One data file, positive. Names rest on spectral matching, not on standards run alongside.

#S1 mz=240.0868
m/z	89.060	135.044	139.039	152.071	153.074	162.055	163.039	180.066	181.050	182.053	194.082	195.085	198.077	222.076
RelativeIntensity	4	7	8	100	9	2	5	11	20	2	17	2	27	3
ann	-	C8H7O2+	C7H7O3+	C8H10NO2+ loss of C3H4O3	-	C9H8NO2+ loss of C2H6O3	C9H7O3+ loss of C2H7NO2	C9H10NO3+ loss of C2H4O2	C9H9O4+ loss of C2H5NO	-	C10H12NO3+ loss of CH2O2	-	C9H12NO4+ loss of C2H2O	C11H12NO4+ loss of H2O
Assignment: Putatively N-Acetyl-3-hydroxy-L-tyrosine (C11H13NO5, [M+H]+): CC(=O)NC(Cc1ccc(O)c(O)c1)C(=O)O. It comes off at 43 s.

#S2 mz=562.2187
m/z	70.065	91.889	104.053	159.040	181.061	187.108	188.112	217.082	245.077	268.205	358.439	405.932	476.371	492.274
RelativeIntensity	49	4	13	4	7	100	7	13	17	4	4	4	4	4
ann	C4H8N+	-	C4H10NS+	C5H7N2O4+	C8H9N2O3+	C8H15N2O3+	-	C8H13N2O5+	C9H13N2O6+	-	-	-	-	-
Assignment: C22H36N5O10S+; most likely C22H35N5O10S as [M+H]+. No structure assigned. Likely class: Polypeptides. It comes off at 81 s.
Ranked candidates for C22H35N5O10S [M+H]+: 16% CSCCC(NC(=O)C(CCC(=O)O)NC(=O)C(N)CC(=O)O)C(=O)N1CCCC1C(=O)NC(C)C(=O)O (in silico) | 84% something else

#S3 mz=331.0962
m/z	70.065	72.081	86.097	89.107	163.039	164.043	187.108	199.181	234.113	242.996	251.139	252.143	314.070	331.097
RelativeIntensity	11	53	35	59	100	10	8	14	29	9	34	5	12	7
ann	C4H8N+	C4H10N+	C5H12N+	C4H13N2+	C9H7O3+	-	C8H15N2O3+	-	C13H16NO3+ loss of H3NO3S	C9H7O6S+ loss of C4H12N2	C13H19N2O3+ loss of SO3	-	C13H16NO6S+ loss of NH3	C13H19N2O6S+ precursor
Assignment: C13H19N2O6S+; most likely C13H18N2O6S as [M+H]+. No structure assigned. It comes off at 74 s.
Ranked candidates for C13H18N2O6S [M+H]+: 27% NCCCCN=C(O)C=Cc1ccc(O)c(OS(=O)(=O)O)c1 | 73% something else

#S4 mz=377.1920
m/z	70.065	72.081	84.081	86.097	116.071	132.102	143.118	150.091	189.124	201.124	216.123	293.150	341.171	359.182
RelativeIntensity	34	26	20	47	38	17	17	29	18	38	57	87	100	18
ann	C4H8N+	C4H10N+	C5H10N+	C5H12N+	C5H10NO2+	C6H14NO2+	C7H15N2O+	C9H12NO+	C8H17N2O3+	C9H17N2O3+	C10H18NO4+	C15H21N2O4+ loss of CH8O4	C16H25N2O6+ loss of 2 H2O	C16H27N2O7+ loss of H2O
Assignment: C16H29N2O8+; most likely C16H28N2O8 as [M+H]+. No structure assigned. It comes off at 38 s.

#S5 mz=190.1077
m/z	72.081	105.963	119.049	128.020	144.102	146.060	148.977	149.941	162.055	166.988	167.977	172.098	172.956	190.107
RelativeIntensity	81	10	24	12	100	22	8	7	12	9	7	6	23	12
ann	C4H10N+	-	C8H7O+ loss of H9NO3	-	C7H14NO2+ loss of CH2O2	-	-	-	-	-	-	C8H14NO3+ loss of H2O	-	C8H16NO4+ precursor
Assignment: Ion formula C8H16NO4+; adduct and structure open. Likely class: Carboxylic acids and derivatives. It comes off at 104 s.

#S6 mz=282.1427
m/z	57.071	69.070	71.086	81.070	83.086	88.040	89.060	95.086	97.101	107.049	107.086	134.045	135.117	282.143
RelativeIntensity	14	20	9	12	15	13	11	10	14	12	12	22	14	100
ann	C4H9+	C5H9+	C5H11+	C6H9+	C6H11+	C3H6NO2+	C4H9O2+	C7H11+	C7H13+	C7H7O+	C8H11+	C4H8NO4+	C10H15+	C11H21N3NaO4+ precursor
Assignment: C11H21N3NaO4+; most likely C11H21N3O4 as [M+Na]+. No structure assigned. Another ion of the same compound would help confirm this. It comes off at 104 s.

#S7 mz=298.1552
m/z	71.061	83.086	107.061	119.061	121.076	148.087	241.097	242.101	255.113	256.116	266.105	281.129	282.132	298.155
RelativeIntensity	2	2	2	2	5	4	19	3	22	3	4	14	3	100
ann	C3H7N2+	C6H11+	C6H7N2+	C7H7N2+	C7H9N2+	C8H10N3+	C14H13N2O2+ loss of C3H7N	-	C15H15N2O2+ loss of C2H5N	-	C16H14N2O2+•	C17H17N2O2+ loss of NH3	-	C17H20N3O2+ precursor
Assignment: C17H20N3O2+; most likely C17H19N3O2 as [M+H]+. No structure assigned. It comes off at 69 s.

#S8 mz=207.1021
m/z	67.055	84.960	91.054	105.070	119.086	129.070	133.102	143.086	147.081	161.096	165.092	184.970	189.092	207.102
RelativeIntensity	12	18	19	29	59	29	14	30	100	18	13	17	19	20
ann	C5H7+	-	C7H7+	C8H9+	C9H11+ loss of C3H4O3	C10H9+ loss of C2H6O3	C10H13+ loss of C2H2O3	C11H11+ loss of CH2O2 + H2O	C10H11O+ loss of C2H4O2	C11H13O+ loss of CH2O2	C10H13O2+ loss of C2H2O	-	C12H13O2+ loss of H2O	C12H15O3+ precursor
Assignment: Ion formula C12H15O3+; adduct and structure open. It comes off at 89 s.

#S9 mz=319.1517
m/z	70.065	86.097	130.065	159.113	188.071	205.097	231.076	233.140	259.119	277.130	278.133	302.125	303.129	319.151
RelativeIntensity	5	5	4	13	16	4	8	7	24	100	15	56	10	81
ann	C4H8N+	C5H12N+	C9H8N+	C7H15N2O2+	C11H10NO2+	C11H13N2O2+	C12H11N2O3+ loss of C2H8N4	C12H17N4O+ loss of C2H2N2O2	C13H15N4O2+ loss of CH4N2O	C13H17N4O3+ loss of CH2N2	-	C14H16N5O3+ loss of NH3	-	C14H19N6O3+ precursor
Assignment: Tentative composition C14H19N6O3+. It comes off at 120 s.

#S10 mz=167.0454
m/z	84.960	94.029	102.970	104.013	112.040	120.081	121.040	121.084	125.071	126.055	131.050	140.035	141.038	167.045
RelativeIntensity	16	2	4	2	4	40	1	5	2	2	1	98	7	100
ann	-	-	-	-	C5H6NO2+ loss of C2HNO	-	-	-	-	-	-	C6H6NO3+ loss of HCN	-	C7H7N2O3+ precursor
Assignment: C7H7N2O3+; most likely C7H6N2O3 as [M+H]+. No structure assigned. Likely class: Pyridines and derivatives. It comes off at 45 s.

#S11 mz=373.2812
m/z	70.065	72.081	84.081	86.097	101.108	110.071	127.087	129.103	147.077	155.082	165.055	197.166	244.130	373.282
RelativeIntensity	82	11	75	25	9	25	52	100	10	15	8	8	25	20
ann	C4H8N+	C4H10N+	C5H10N+	C5H12N+	C5H13N2+	C5H8N3+	C6H11N2O+	C6H13N2O+	C5H11N2O3+	C7H11N2O2+	C9H9O3+	C11H21N2O+	C10H18N3O4+	C18H37N4O4+ precursor
Assignment: C18H37N4O4+; most likely C18H36N4O4 as [M+H]+. No structure assigned. It comes off at 111 s.

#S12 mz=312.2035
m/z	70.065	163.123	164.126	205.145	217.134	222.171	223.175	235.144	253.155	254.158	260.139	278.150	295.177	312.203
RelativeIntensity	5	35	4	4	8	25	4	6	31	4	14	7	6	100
ann	C4H8N+	C10H15N2+	-	C11H17N4+	C13H17N2O+ loss of CH9N3O2	C11H20N5+ loss of C3H6O3	-	C13H19N2O2+ loss of CH7N3O	C13H21N2O3+ loss of CH5N3	-	-	-	C14H23N4O3+ loss of NH3	C14H26N5O3+ precursor
Assignment: Tentative composition C14H26N5O3+. Another ion of the same compound would help confirm this. It comes off at 41 s.

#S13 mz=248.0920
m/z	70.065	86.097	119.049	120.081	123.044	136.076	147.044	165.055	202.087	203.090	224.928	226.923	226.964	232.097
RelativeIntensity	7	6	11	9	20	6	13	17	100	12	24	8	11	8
ann	C4H8N+	-	C8H7O+	C8H10N+	C7H7O2+	C8H10NO+	C9H7O2+	C9H9O3+ loss of C4H5NO	C12H12NO2+ loss of CH2O2	-	-	-	-	-
Assignment: C13H14NO4+; most likely C13H13NO4 as [M+H]+. No structure assigned. It comes off at 84 s.
Ranked candidates for C13H13NO4 [M+H]+: 40% 2-(but-2-ynoylamino)-3-(4-hydroxyphenyl)propanoic acid, CC#CC(=O)NC(Cc1ccc(O)cc1)C(=O)O | 60% something else

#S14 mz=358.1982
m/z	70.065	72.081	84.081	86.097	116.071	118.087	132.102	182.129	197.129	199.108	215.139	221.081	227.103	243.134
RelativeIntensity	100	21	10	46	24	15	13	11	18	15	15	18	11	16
ann	C4H8N+	C4H10N+	C5H10N+	C5H12N+	C5H10NO2+	C5H12NO2+	C6H14NO2+	C9H16N3O+	C10H17N2O2+	C9H15N2O3+	C10H19N2O3+	-	C10H15N2O4+	C11H19N2O4+
Assignment: C16H28N3O6+; most likely C16H27N3O6 as [M+H]+. No structure assigned. It comes off at 117 s.

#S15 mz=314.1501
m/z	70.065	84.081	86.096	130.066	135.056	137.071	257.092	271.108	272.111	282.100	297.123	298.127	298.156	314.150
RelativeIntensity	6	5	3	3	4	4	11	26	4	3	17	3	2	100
ann	C4H8N+	C5H10N+	C5H12N+	C9H8N+	C7H7N2O+	C7H9N2O+	C14H13N2O3+ loss of C3H7N	C15H15N2O3+ loss of C2H5N	-	C16H14N2O3+•	C17H17N2O3+ loss of NH3	-	-	C17H20N3O3+ precursor
Assignment: Tentative composition C17H20N3O3+. It comes off at 47 s.

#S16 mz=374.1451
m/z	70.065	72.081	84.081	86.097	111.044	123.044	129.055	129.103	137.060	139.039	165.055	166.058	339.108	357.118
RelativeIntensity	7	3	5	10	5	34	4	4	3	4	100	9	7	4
ann	-	-	-	-	C6H7O2+	C7H7O2+	-	-	-	-	C9H9O3+	-	C16H19O8+ loss of H2O + NH3	-
Assignment: C16H24NO9+; most likely C16H20O9 as [M+NH4]+. No structure assigned. It comes off at 121 s.

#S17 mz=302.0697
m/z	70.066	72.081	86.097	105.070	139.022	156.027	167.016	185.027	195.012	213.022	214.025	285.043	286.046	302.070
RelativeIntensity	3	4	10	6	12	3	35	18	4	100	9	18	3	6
ann	-	-	C5H12N+	C8H9+	C7H7OS+	-	C8H7O2S+	C8H9O3S+	C9H7O3S+	C9H9O4S+ loss of C3H7NO2	-	C12H13O6S+ loss of NH3	-	C12H16NO6S+ precursor
Assignment: Ion formula C12H16NO6S+; adduct and structure open. It comes off at 61 s.

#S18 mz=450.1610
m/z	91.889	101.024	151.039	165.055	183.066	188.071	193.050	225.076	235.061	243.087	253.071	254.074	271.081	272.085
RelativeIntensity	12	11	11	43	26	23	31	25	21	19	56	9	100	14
ann	-	C4H5O3+	C8H7O3+	C9H9O3+	C9H11O4+	C11H10NO2+	C10H9O4+	C11H13O5+	C12H11O5+	C11H15O6+	C12H13O6+	-	C12H15O7+	-
Assignment: Ion formula C18H28NO12+; adduct and structure open. It comes off at 59 s.

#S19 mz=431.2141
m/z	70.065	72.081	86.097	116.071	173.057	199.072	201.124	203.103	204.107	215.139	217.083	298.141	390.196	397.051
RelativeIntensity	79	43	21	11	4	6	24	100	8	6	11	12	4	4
ann	C4H8N+	C4H10N+	C5H12N+	C5H10NO2+	-	C8H11N2O4+	C9H17N2O3+	C8H15N2O4+	-	C10H19N2O3+	C8H13N2O5+	C13H20N3O5+	-	-
Assignment: C18H31N4O8+; most likely C18H30N4O8 as [M+H]+. No structure assigned. Likely class: Polypeptides. It comes off at 67 s.
Ranked candidates for C18H30N4O8 [M+H]+: 11% CCC(C)C(NC(=O)C(N)CC(=O)O)C(=O)N1CCCC1C(=O)NC(CO)C(=O)O (in silico) | 6% CC(C)CC(NC(=O)C(N)CC(=O)O)C(=O)N1CCCC1C(=O)NC(CO)C(=O)O (in silico) | 83% something else

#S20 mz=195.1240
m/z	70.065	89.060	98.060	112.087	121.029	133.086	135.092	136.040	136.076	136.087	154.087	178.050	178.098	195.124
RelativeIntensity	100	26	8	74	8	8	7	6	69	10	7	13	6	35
ann	C4H8N+	-	C5H8NO+ loss of C4H7N3	C5H10N3+ loss of C4H5NO	-	-	C8H11N2+ loss of CH4N2O	-	C8H10NO+ loss of CH5N3	C7H10N3+ loss of C2H5NO	-	-	C9H12N3O+ loss of NH3	C9H15N4O+ precursor
Assignment: Tentative composition C9H15N4O+. It comes off at 49 s.

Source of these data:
Species: Homo sapiens
MS platform: Q Exactive
Study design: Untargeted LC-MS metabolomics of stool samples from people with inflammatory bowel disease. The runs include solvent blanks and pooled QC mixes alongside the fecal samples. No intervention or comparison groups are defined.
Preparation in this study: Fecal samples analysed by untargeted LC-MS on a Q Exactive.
Material: feces
Clinical group: inflammatory bowel disease
Dataset: IBD Stool Samples Metabolomics
